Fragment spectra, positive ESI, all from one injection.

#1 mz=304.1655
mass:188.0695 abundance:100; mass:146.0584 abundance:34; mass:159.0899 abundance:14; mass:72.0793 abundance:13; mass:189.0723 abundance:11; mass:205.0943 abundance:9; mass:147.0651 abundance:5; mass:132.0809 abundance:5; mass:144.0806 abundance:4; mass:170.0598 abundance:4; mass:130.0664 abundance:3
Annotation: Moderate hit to Val-trp, CC(C)C(N)C(=O)NC(Cc1c[nH]c2ccccc12)C(=O)O; C16H21N3O3 as [M+H]+. The formula is firmer than the structure. Elutes at 160 s.
Annotated peaks: 205.0943 = C11H13N2O2+ (loss of C5H9NO); 188.0695 = C11H10NO2+ (loss of C5H12N2O); 170.0598 = C11H8NO+ (loss of C5H14N2O2); 159.0899 = C10H11N2+ (loss of C6H11NO3); 146.0584 = C9H8NO+ (loss of C7H14N2O2); 144.0806 = C10H10N+ (loss of C6H12N2O3); 132.0809 = C9H10N+ (loss of C7H12N2O3); 72.0793 = C4H10N+

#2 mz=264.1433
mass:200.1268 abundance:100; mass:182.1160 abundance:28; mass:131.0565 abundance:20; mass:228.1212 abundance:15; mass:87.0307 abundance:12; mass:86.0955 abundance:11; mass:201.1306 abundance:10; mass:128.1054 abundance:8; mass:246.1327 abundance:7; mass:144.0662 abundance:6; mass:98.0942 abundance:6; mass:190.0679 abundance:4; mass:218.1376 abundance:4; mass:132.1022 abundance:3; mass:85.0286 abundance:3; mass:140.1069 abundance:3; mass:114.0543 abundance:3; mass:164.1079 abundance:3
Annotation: C11H22NO6+; most likely C11H21NO6 as [M+H]+. No structure assigned. Likely class: Carboxylic acids and derivatives. (p = 0.99). Elutes at 25 s.
Annotated peaks: 246.1327 = C11H20NO5+ (loss of H2O); 228.1212 = C11H18NO4+ (loss of 2 H2O); 218.1376 = C10H20NO4+ (loss of CH2O2); 200.1268 = C10H18NO3+ (loss of CH2O2 + H2O); 190.0679 = C7H12NO5+ (loss of C4H10O); 182.1160 = C10H16NO2+ (loss of CH6O4); 144.0662 = C6H10NO3+ (loss of C5H12O3); 128.1054 = C7H14NO+ (loss of C4H8O5); 98.0942 = C6H12N+ (loss of C5H10O6); 86.0955 = C5H12N+ (loss of C6H10O6)
Ranked candidates for C11H21NO6 [M+H]+: 19% CC(C)CC(NCC(=O)C(O)C(O)CO)C(=O)O; 16% CC(C)CC(NCC1(O)OCC(O)C1O)C(=O)O (in silico); 65% something else

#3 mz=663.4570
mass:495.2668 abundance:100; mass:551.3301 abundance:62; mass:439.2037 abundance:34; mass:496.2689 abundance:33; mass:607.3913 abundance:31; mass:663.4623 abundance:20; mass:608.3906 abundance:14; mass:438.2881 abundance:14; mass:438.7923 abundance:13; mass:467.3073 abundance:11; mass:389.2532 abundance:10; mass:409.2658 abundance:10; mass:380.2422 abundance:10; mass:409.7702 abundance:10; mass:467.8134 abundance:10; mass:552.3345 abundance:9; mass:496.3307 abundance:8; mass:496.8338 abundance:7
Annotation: C42H63O4P, [M+H]+: Tris(2,4-di-tert-butylphenyl)phosphate or an isomer (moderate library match). CC(C)(C)c1ccc(OP(=O)(Oc2ccc(C(C)(C)C)cc2C(C)(C)C)Oc2ccc(C(C)(C)C)cc2C(C)(C)C)c(C(C)(C)C)c1. (Organic acids and derivatives / Organic phosphoric acids and derivatives). Elutes at 674 s.
Annotated peaks: 607.3913 = C38H56O4P+ (loss of C4H8); 551.3301 = C34H48O4P+ (loss of C8H16); 495.2668 = C30H40O4P+ (loss of C12H24); 439.2037 = C26H32O4P+

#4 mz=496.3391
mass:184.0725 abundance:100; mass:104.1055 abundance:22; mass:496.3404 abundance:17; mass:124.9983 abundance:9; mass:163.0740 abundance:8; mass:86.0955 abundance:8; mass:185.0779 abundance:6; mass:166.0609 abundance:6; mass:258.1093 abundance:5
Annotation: Fragments are those of a lysophosphatidylcholine. Mass fits LPC 16:0, C24H50NO7P, as [M+H]+. The spectrum gives chain length, not branching or attachment site. Elutes at 375 s.
Annotated peaks: 496.3404 = C24H51NO7P+ (precursor); 166.0609 = C5H13NO3P+; 163.0740 = C10H11O2+; 124.9983 = C2H6O4P+; 104.1055 = C5H14NO+; 86.0955 = C5H12N+

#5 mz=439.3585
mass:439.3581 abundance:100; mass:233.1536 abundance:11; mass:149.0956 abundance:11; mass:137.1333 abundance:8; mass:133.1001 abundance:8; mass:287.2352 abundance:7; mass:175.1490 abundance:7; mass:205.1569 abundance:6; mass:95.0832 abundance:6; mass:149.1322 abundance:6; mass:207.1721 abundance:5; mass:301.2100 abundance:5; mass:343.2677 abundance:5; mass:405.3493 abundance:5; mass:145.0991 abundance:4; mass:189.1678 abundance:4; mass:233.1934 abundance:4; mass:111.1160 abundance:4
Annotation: Ion formula C30H47O2+; adduct and structure open. (p = 0.91). Elutes at 532 s.
Annotated peaks: 439.3581 = C30H47O2+ (precursor); 287.2352 = C20H31O+ (loss of C10H16O); 233.1536 = C15H21O2+; 207.1721 = C14H23O+; 205.1569 = C14H21O+; 149.1322 = C11H17+; 149.0956 = C10H13O+; 145.0991 = C11H13+; 133.1001 = C10H13+; 111.1160 = C8H15+; 95.0832 = C7H11+

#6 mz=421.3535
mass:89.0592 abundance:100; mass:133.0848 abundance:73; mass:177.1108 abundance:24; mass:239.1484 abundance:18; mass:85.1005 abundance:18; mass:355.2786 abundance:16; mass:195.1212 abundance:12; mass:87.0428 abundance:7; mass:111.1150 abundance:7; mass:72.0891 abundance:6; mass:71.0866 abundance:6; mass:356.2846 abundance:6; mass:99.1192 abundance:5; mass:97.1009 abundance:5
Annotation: C23H49O6+; most likely C23H48O6 as [M+H]+. No structure assigned. Likely class: Organooxygen compounds. (p = 0.97). Elutes at 428 s.
Annotated peaks: 355.2786 = C21H39O4+ (loss of C2H10O2); 239.1484 = C10H23O6+ (loss of C13H26); 195.1212 = C8H19O5+; 111.1150 = C8H15+; 97.1009 = C7H13+; 87.0428 = C4H7O2+; 85.1005 = C6H13+; 71.0866 = C5H11+
Ranked candidates for C23H48O6 [M+H]+: 47% 2-[2-[2-[2-(2-tridecoxyethoxy)ethoxy]ethoxy]ethoxy]ethanol, CCCCCCCCCCCCCOCCOCCOCCOCCOCCO; 4% CC(C)CC(C)CC(C)CC(C)COCCOCCOCCOCCOCCO; 49% something else

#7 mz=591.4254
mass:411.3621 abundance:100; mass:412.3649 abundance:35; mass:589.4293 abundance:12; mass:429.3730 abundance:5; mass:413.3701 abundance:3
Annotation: C35H59O7+; most likely C35H58O7 as [M+H]+. No structure assigned. (p = 0.95). Elutes at 460 s.
Annotated peaks: 429.3730 = C29H49O2+ (loss of C6H10O5); 411.3621 = C29H47O+ (loss of C6H12O6)
Ranked candidates for C35H58O7 [M+H]+: 47% CCC(CCC(C)C1CCC2C3C(=O)C=C4CC(OC5OC(CO)C(O)C(O)C5O)CCC4(C)C3CCC12C)C(C)C; 53% something else

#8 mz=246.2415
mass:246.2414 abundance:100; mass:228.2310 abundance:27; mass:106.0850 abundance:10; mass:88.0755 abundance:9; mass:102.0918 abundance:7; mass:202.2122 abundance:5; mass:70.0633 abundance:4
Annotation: Ion formula C14H32NO2+; adduct and structure open. (p = 1.00). Elutes at 266 s.
Annotated peaks: 246.2414 = C14H32NO2+ (precursor); 228.2310 = C14H30NO+ (loss of H2O)

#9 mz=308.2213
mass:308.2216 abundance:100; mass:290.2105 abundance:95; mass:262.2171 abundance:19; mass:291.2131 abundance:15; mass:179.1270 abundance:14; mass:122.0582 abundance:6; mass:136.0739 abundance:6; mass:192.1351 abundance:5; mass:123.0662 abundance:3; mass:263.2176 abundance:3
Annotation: C18H30NO3+; most likely C18H29NO3 as [M+H]+. No structure assigned. Likely class: Pyridines and derivatives. (p = 1.00). Elutes at 248 s.
Annotated peaks: 308.2216 = C18H30NO3+ (precursor); 290.2105 = C18H28NO2+ (loss of H2O); 262.2171 = C17H28NO+ (loss of CH2O2); 192.1351 = C12H18NO+ (loss of C6H12O2); 136.0739 = C8H10NO+ (loss of C10H20O2); 122.0582 = C7H8NO+ (loss of C11H22O2)

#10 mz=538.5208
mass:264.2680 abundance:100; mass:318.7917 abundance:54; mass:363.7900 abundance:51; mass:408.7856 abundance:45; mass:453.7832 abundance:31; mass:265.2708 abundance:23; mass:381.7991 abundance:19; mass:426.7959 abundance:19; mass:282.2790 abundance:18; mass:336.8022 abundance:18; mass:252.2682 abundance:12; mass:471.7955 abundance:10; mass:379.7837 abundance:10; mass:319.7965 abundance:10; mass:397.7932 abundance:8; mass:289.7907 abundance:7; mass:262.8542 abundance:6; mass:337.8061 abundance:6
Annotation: [M+H]+ of Cer 18:1;O2/16:0, C34H67NO3 (rule-based lipid annotation). Elutes at 640 s.
Annotated peaks: 282.2790 = C18H36NO+; 264.2680 = C18H34N+; 252.2682 = C17H34N+

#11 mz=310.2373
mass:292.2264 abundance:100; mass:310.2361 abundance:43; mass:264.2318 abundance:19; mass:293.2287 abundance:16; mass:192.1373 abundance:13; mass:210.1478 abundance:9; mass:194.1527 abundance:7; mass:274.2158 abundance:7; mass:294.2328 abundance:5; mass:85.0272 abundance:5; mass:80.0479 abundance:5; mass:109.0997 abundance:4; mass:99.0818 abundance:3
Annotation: Ion formula C18H32NO3+; adduct and structure open. (p = 1.00). Elutes at 244 s.
Annotated peaks: 310.2361 = C18H32NO3+ (precursor); 292.2264 = C18H30NO2+ (loss of H2O); 274.2158 = C18H28NO+ (loss of 2 H2O); 264.2318 = C17H30NO+ (loss of CH2O2); 210.1478 = C12H20NO2+ (loss of C6H12O); 194.1527 = C12H20NO+ (loss of C6H12O2); 192.1373 = C12H18NO+ (loss of C6H14O2); 109.0997 = C8H13+; 85.0272 = C4H5O2+; 80.0479 = C5H6N+

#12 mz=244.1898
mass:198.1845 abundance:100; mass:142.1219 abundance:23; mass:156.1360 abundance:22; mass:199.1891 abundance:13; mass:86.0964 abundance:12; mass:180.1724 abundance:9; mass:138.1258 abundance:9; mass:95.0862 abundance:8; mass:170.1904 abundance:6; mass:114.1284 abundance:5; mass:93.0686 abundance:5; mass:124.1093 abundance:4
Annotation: C13H26NO3+; most likely C13H25NO3 as [M+H]+. No structure assigned. Likely class: Carboxylic acids and derivatives. (p = 1.00). Elutes at 217 s.
Annotated peaks: 198.1845 = C12H24NO+ (loss of CH2O2); 180.1724 = C12H22N+ (loss of CH2O2 + H2O); 170.1904 = C11H24N+ (loss of C2H2O3); 156.1360 = C9H18NO+ (loss of C4H8O2); 142.1219 = C8H16NO+ (loss of C5H10O2); 138.1258 = C9H16N+ (loss of C4H10O3); 124.1093 = C8H14N+ (loss of C5H12O3); 114.1284 = C7H16N+ (loss of C6H10O3); 95.0862 = C7H11+ (loss of C6H15NO3); 93.0686 = C7H9+ (loss of C6H17NO3); 86.0964 = C5H12N+ (loss of C8H14O3)

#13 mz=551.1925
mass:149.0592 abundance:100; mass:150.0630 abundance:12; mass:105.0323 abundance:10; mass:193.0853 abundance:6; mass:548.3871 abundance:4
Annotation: C30H31O10+; most likely C30H30O10 as [M+H]+. No structure assigned. Likely class: Benzene and substituted derivatives. (p = 0.97). Elutes at 386 s.
Annotated peaks: 193.0853 = C11H13O3+; 149.0592 = C9H9O2+; 105.0323 = C7H5O+
Ranked candidates for C30H30O10 [M+H]+: 22% O=C(OCCOCCOC(=O)c1ccccc1C(=O)OCCOCCOC(=O)c1ccccc1)c1ccccc1 (in silico); 78% something else

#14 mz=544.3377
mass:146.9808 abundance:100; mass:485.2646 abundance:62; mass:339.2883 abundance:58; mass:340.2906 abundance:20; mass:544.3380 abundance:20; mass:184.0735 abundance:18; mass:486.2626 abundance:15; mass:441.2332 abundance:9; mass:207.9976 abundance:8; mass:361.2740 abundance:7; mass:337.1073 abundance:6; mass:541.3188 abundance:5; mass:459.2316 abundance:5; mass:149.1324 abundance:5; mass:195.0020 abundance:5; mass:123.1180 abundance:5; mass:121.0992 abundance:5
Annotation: C26H52NNaO7P+; most likely C26H52NO7P as [M+Na]+. No structure assigned. Likely class: Glycerophospholipids. (p = 0.96). Elutes at 378 s.
Annotated peaks: 544.3380 = C26H52NNaO7P+ (precursor); 485.2646 = C23H43NaO7P+ (loss of C3H9N); 441.2332 = C21H39NaO6P+ (loss of C5H13NO); 361.2740 = C23H37O3+ (loss of C3H15NNaO4P); 339.2883 = C21H39O3+; 149.1324 = C11H17+; 146.9808 = C2H5NaO4P+

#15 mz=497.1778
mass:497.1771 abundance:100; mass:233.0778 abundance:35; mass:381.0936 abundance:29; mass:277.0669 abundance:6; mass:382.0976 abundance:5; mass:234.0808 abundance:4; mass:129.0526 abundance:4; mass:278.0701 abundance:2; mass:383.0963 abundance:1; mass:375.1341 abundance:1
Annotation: C25H30NaO9+; most likely C25H30O9 as [M+Na]+. No structure assigned. Likely class: Benzene and substituted derivatives. (p = 0.91). Elutes at 331 s.
Annotated peaks: 497.1771 = C25H30NaO9+ (precursor); 381.0936 = C19H18NaO7+ (loss of C6H12O2)

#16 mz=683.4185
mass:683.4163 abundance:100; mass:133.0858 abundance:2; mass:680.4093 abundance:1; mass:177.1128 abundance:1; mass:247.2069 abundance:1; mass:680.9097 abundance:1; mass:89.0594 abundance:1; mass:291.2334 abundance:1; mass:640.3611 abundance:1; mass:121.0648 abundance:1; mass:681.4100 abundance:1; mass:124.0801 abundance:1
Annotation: Unknown. Elutes at 399 s.

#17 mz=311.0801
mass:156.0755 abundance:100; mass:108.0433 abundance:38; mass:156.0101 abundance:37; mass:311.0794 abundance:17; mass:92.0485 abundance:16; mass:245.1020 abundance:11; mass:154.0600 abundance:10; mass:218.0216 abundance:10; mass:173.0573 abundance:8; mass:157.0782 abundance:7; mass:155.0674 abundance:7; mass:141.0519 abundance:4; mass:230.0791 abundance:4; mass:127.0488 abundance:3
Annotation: Ion formula C12H15N4O4S+; adduct and structure open. Likely class: Benzene and substituted derivatives. (p = 1.00). Elutes at 233 s.
Annotated peaks: 311.0794 = C12H15N4O4S+ (precursor); 245.1020 = C12H13N4O2+ (loss of H2O2S); 218.0216 = C6H8N3O4S+ (loss of C6H7N); 156.0755 = C6H10N3O2+ (loss of C6H5NO2S); 156.0101 = C6H6NO2S+ (loss of C6H9N3O2); 154.0600 = C6H8N3O2+ (loss of C6H7NO2S); 108.0433 = C6H6NO+; 92.0485 = C6H6N+

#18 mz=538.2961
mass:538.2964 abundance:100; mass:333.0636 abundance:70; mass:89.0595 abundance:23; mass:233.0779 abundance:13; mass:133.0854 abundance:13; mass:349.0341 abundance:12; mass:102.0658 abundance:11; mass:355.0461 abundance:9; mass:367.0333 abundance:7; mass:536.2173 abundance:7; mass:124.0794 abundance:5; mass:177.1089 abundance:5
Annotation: Not annotated. Elutes at 234 s.

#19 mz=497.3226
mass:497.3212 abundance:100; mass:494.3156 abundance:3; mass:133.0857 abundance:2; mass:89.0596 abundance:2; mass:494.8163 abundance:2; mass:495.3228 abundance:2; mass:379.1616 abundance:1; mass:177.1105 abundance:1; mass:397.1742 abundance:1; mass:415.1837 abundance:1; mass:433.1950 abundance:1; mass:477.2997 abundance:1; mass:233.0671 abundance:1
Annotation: No annotation. Elutes at 412 s.

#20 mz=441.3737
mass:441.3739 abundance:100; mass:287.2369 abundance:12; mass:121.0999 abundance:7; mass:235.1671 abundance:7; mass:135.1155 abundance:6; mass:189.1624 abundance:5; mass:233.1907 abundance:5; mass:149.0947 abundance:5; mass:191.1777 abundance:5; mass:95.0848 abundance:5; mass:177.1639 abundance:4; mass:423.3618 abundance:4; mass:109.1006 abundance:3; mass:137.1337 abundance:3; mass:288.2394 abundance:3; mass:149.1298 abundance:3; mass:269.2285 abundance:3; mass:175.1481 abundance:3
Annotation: C30H48O2, [M+H]+: 11-oxo-alpha-amyrin or an isomer (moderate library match). CC1CCC2(C)CCC3(C)C(=CC(=O)C4C5(C)CCC(O)C(C)(C)C5CCC43C)C2C1C. Elutes at 520 s.
Annotated peaks: 441.3739 = C30H49O2+ (precursor); 423.3618 = C30H47O+ (loss of H2O); 287.2369 = C20H31O+ (loss of C10H18O); 235.1671 = C15H23O2+; 233.1907 = C16H25O+; 191.1777 = C14H23+; 189.1624 = C14H21+; 177.1639 = C13H21+; 175.1481 = C13H19+; 149.1298 = C11H17+; 149.0947 = C10H13O+; 135.1155 = C10H15+; 121.0999 = C9H13+; 109.1006 = C8H13+; 95.0848 = C7H11+

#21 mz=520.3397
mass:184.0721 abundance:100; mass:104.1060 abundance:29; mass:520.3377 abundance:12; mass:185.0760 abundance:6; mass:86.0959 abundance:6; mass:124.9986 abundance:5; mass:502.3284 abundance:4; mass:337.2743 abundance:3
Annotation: Level 3: LPC 18:2 | C26H50NO7P | [M+H]+. Elutes at 363 s.
Annotated peaks: 520.3377 = C26H51NO7P+ (precursor); 124.9986 = C2H6O4P+; 104.1060 = C5H14NO+; 86.0959 = C5H12N+

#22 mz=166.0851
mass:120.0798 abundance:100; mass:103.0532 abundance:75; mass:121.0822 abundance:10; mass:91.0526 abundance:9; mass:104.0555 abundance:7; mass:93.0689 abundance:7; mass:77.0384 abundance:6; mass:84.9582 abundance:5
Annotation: C9H12NO2+; most likely C9H11NO2 as [M+H]+. No structure assigned. (p = 0.88). Elutes at 30 s.
Annotated peaks: 120.0798 = C8H10N+ (loss of CH2O2); 103.0532 = C8H7+ (loss of CH5NO2); 93.0689 = C7H9+ (loss of C2H3NO2); 91.0526 = C7H7+ (loss of C2H5NO2); 77.0384 = C6H5+ (loss of C3H7NO2)
Ranked candidates for C9H11NO2 [M+H]+: 30% Phenylalanine, NC(Cc1ccccc1)C(=O)O; 70% something else

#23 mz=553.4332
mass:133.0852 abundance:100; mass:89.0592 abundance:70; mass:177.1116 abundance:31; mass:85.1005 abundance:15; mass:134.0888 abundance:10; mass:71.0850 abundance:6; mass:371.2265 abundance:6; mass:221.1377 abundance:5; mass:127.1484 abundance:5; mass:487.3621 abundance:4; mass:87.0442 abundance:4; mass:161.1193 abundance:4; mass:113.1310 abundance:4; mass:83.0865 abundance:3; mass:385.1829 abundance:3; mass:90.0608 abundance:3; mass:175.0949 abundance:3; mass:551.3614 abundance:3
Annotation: C29H61O9+; most likely C29H60O9 as [M+H]+. No structure assigned. Likely class: Organooxygen compounds. (p = 0.93). Elutes at 422 s.
Annotated peaks: 487.3621 = C27H51O7+ (loss of C2H10O2); 371.2265 = C16H35O9+ (loss of C13H26); 221.1377 = C10H21O5+; 177.1116 = C8H17O4+; 133.0852 = C6H13O3+; 127.1484 = C9H19+; 89.0592 = C4H9O2+; 87.0442 = C4H7O2+; 85.1005 = C6H13+; 71.0850 = C5H11+
Ranked candidates for C29H60O9 [M+H]+: 36% CCCCCCCCCCCCCOCCOCCOCCOCCOCCOCCOCCOCCO; 5% CC(C)CCCCCCCCCCOCCOCCOCCOCCOCCOCCOCCOCCO; 59% something else

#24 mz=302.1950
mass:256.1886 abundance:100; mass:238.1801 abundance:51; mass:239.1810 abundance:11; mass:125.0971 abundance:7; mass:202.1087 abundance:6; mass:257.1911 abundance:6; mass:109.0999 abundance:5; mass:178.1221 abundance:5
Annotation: C15H28NO5+; most likely C15H27NO5 as [M+H]+. No structure assigned. (p = 0.94). Elutes at 186 s.
Annotated peaks: 256.1886 = C14H26NO3+ (loss of CH2O2); 238.1801 = C14H24NO2+ (loss of CH2O2 + H2O); 109.0999 = C8H13+ (loss of C7H15NO5)

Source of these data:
Species: Homo sapiens
Instrument: maXis
Preparation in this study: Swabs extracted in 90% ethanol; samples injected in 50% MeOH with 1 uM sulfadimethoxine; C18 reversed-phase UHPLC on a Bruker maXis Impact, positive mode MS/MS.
Sample metadata: method: C18 RP-UHPLC, positive, Bruker maXis Impact; treatment: before probiotic supplement; clinical group: pregnant; material: vaginal swab
Project: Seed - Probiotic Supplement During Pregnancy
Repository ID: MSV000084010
